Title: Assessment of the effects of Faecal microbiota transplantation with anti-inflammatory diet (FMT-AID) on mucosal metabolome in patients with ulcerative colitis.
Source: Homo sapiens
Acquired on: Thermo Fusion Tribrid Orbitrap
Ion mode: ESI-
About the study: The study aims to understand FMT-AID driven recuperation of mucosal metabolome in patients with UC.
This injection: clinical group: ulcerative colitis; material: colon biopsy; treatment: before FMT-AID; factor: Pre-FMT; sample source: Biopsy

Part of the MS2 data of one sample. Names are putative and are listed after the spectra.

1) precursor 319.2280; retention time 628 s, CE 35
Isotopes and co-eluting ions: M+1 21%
57.034 4 C3H5O-
59.014 71 C2H3O2-
71.014 5 C3H3O2-
83.050 4 C5H7O-
99.081 12 C6H11O-
107.086 6 C8H11-
113.097 49 C7H13O-
117.071 4 C9H9-
121.102 37 C9H13- loss of C11H18O3
139.113 8 C9H15O- loss of C11H16O2
147.118 7 C11H15- loss of C9H16O3
149.133 6 C11H17- loss of C9H14O3
167.107 13 C10H15O2- loss of C10H16O
175.149 78 C13H19- loss of C7H12O3
193.123 4 C12H17O2- loss of C8H14O
203.180 24 C15H23- loss of C5H8O3
205.123 5 C13H17O2- loss of C7H14O
219.139 81 C14H19O2- loss of C6H12O
257.227 93 C19H29- loss of CH2O3
275.238 9 C19H31O- loss of CO2
301.217 95 C20H29O2- loss of H2O
319.228 100 precursor
2) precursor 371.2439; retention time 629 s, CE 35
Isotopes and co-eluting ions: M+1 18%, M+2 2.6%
297.243 23 C18H33O3- loss of C2H2O3
315.254 100 C18H35O4- loss of C2O2
343.249 8 C19H35O5- loss of CO
3) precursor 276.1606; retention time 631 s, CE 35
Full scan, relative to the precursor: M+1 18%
79.957 3
205.123 1 C13H17O2- loss of C3H5NO
205.160 1 C14H21O- loss of C2HNO2
220.146 2 C14H20O2-•
228.153 1
229.160 3
230.155 1 C15H20NO- loss of CH2O2
231.139 2 C15H19O2- loss of CH3NO
233.154 18 C15H21O2- loss of HNCO
246.163 1
276.160 100 precursor
4) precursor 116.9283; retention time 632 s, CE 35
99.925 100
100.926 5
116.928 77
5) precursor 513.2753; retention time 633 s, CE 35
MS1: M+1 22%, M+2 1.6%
62.964 84
78.959 100 O3P-
80.974 63 H2O3P-
96.960 6
167.011 5 C4H8O5P-
197.022 9
227.202 32 C14H27O2-
228.205 31
349.251 9 C18H38O4P- loss of C5H9O4P
419.293 26 C22H44O5P- loss of CH3O3P
449.304 21
452.278 6
453.282 24
513.275 91 precursor
6) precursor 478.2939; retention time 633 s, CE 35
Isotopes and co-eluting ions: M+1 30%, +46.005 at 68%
281.249 100 C18H33O2- loss of C5H12NO5P
478.293 11 precursor
7) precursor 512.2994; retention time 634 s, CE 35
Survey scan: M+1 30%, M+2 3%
62.964 9
78.959 21 O3P-
80.974 7 H2O3P-
152.996 4 C3H6O5P-
224.069 9 C7H15NO5P-
227.201 100 C14H27O2-
452.278 42 C21H43NO7P- loss of C2H4O2
8) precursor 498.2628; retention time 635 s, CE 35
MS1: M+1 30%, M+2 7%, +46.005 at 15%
50.968 5
59.014 9 C2H3O2-
61.988 5
78.959 27 O3P-
96.960 11
140.011 13 C2H7NO4P-
179.782 5
196.038 14 C5H11NO5P-
214.048 5 C5H13NO6P-
257.227 23 C19H29-
301.217 100 C20H29O2- loss of C5H12NO5P
320.705 5
498.261 17 precursor
9) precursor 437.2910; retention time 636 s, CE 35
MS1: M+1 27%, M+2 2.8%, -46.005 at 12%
391.285 100 C24H39O4- loss of CH2O2
10) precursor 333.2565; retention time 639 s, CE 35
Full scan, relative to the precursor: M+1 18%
62.964 4
78.959 11 O3P-
80.974 80 H2O3P-
333.256 100 precursor
11) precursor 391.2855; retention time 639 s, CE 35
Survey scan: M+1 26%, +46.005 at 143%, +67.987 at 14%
78.959 1
152.995 4
255.233 19 C16H31O2- loss of C8H8O2
256.237 1
311.238 1 C22H31O- loss of C2H8O3
327.270 2 C23H35O- loss of CH2O2 + H2O
343.265 2
345.280 7 C23H37O2- loss of CH2O2
347.295 2 C23H39O2- loss of CO2
355.264 2 C24H35O2- loss of 2 H2O
365.306 1
391.285 100 precursor
12) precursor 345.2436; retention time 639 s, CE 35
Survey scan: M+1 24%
59.014 38 C2H3O2-
71.014 6 C3H3O2-
89.917 5
90.045 5
119.050 6 C8H7O-
121.066 15 C8H9O-
121.102 33 C9H13-
129.123 5
133.102 8 C10H13-
191.180 7 C14H23- loss of C8H10O3
195.139 38 C12H19O2- loss of C10H14O
203.180 11 C15H23- loss of C7H10O3
205.123 7 C13H17O2- loss of C9H16O
207.139 44 C13H19O2- loss of C9H14O
223.133 31 C13H19O3- loss of C9H14
229.196 6 C17H25- loss of C5H8O3
247.170 46 C16H23O2- loss of C6H10O
283.243 44 C21H31- loss of CH2O3
299.259 9
301.104 5
301.253 31 C21H33O- loss of CO2
305.030 7
327.233 85 C22H31O2- loss of H2O
345.243 100 precursor
13) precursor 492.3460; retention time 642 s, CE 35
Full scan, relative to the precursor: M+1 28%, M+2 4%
78.959 100 O3P-
140.011 43 C2H7NO4P-
152.996 6 C3H6O5P-
196.038 49 C5H11NO5P-
295.300 32 C20H39O- loss of C5H12NO5P
431.293 6 C23H44O5P- loss of C2H7NO
492.346 89 precursor
14) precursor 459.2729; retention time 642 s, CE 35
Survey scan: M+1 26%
77.032 8
102.053 9
108.143 8
253.024 9
280.905 9
313.851 9
321.387 9
391.285 100 C24H39O4- loss of CHNaO2
392.381 8
399.350 10
459.272 80 precursor
15) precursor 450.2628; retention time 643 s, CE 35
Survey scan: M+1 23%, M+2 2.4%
78.959 10 O3P-
140.011 4 C2H7NO4P-
196.038 10 C5H11NO5P-
253.217 100 C16H29O2- loss of C5H12NO5P
450.262 19 precursor
16) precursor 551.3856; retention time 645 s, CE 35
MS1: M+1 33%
73.040 100 C2H5N2O-
115.051 70 C4H7N2O2-
291.208 7 C17H27N2O2- (*NNC(=O)CCc1cc(C(C)(C)C)c(O)c(C(C)(C)C)c1)
333.218 36 C19H29N2O3- (*CC(=O)NNC(=O)CCc1cc(C(C)(C)C)c(O)c(C(C)(C)C)c1)
551.385 50 precursor
17) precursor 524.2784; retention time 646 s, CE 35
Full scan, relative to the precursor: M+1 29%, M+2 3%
59.014 11 C2H3O2-
78.959 32 O3P-
140.011 8 C2H7NO4P-
152.995 71 C3H6O5P-
196.038 5 C5H11NO5P-
214.048 16 C5H13NO6P-
229.196 9 C17H25-
283.243 48 C21H31-
327.233 100 C22H31O2- loss of C5H12NO5P
437.267 17
524.275 21 precursor
18) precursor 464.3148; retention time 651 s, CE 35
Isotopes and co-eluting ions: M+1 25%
78.959 100 O3P-
122.001 4 C2H5NO3P-
140.011 33 C2H7NO4P-
149.980 6
149.989 7
149.998 5
152.996 6 C3H6O5P-
196.038 42 C5H11NO5P-
267.233 16 C17H31O2- loss of C6H16NO4P
267.269 25 C18H35O- loss of C5H12NO5P
403.261 4 C21H40O5P- loss of C2H7NO
464.314 64 precursor

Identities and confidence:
1 (319.2280): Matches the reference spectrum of FA 20:4;O: C20H32O3, ion [M-H]-. Compound class: fatty acid.
2 (371.2439): Ion C20H35O6-, likely [M-H]- of C20H36O6; structure open.
3 (276.1606): The ion is C16H22NO3-. Likely class: Benzene and substituted derivatives.
4 (116.9283): No annotation.
5 (513.2753): Precursor ion composition C23H47O8P2-; no structure assigned.
6 (478.2939): Lipid: LPE 18:1 (C23H46NO7P, [M-H]-). Double-bond position and branching are not determined.
7 (512.2994): Fragments are those of a lysophosphatidylcholine. Mass fits LPC 14:0, C22H46NO7P, as [M+HCOO]-.
8 (498.2628): Level 3: LPE 20:5 | C25H42NO7P | [M-H]-.
9 (437.2910): The ion is C25H41O6-. Likely class: Steroids and steroid derivatives.
10 (333.2565): Ion C18H38O3P-, likely [M-H]- of C18H39O3P; structure open.
Possible structures for C18H39O3P [M-H]- (probability): 29% CCCCCCCCCCCCCCCCCCO[PH](=O)O; 3% octadecan-3-yl dihydrogen phosphite, CCCCCCCCCCCCCCCC(CC)OP(O)O; 3% CC(C)CCCCCCCCCCCCCCCOP(O)O (in silico); 65% not listed
11 (391.2855): The ion is C24H39O4-. Likely class: Steroids and steroid derivatives. Estimated probability 1.00.
12 (345.2436): Lipid FA 22:5;O (C22H34O3, [M-H]-); chains and positions are not fixed.
13 (492.3460): The ion is C25H51NO6P-. Likely class: Glycerophospholipids. Estimated probability 1.00.
14 (459.2729): The ion is C25H40NaO6-. Another ion of the same compound would help confirm this. Estimated probability 0.96.
15 (450.2628): Fragments are those of a lysophosphatidylethanolamine. Mass fits LPE 16:1, C21H42NO7P, as [M-H]-.
16 (551.3856): Antioxidant 1024, C34H52N2O4, [M-H]-, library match (level 2). SMILES CC(C)(C)c1cc(CCC(=O)NNC(=O)CCc2cc(C(C)(C)C)c(O)c(C(C)(C)C)c2)cc(C(C)(C)C)c1O
17 (524.2784): Fragments are those of a lysophosphatidylethanolamine. Mass fits LPE 22:6, C27H44NO7P, as [M-H]-.
18 (464.3148): The ion is C23H47NO6P-. Likely class: Glycerophospholipids.
